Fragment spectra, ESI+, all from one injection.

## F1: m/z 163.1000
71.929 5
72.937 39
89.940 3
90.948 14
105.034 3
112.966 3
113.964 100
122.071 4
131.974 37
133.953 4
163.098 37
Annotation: Unknown. Retention time: 554 s.

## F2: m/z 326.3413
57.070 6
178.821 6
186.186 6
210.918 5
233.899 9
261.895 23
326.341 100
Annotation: No confident match or formula. Retention time: 560 s.

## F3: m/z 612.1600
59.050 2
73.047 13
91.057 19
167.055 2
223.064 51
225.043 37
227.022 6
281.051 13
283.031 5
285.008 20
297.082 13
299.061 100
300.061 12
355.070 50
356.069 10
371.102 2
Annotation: Unassigned. Retention time: 569 s.

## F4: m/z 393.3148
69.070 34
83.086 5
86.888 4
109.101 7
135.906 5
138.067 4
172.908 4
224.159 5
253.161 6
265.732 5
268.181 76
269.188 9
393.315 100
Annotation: The ion is C28H41O+. Likely class: Steroids and steroid derivatives. Retention time: 578 s.
Fragment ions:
393.315 = C28H41O+ (precursor)
268.181 = C19H24O+•
109.101 = C8H13+
83.086 = C6H11+
69.070 = C5H9+
Structure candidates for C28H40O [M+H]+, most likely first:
CC(C)C(C)C=CC(C)C1CC=C2C3=C(CCC21C)C1(C)CCC(=O)C=C1CC3 (in silico) 0.10
something else 0.90

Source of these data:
Organism or sample type: Mus musculus
Mass spectrometer: Q Exactive
Preparation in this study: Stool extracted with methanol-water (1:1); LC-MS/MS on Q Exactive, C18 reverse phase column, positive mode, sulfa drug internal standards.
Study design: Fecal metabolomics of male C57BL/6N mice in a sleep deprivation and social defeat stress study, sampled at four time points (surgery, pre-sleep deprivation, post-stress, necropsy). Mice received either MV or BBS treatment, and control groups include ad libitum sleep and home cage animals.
Sample: treatment: BBS (control); sleep: sleep deprivation; extract: methanol-water (1:1); strain: C57BL/6N; latitude and longitude as deposited: 42.06 N, 87.67 W; method: C18 reverse phase, positive mode, Q Exactive; time: necropsy; material: stool
Data set: ONR Primary - Stool
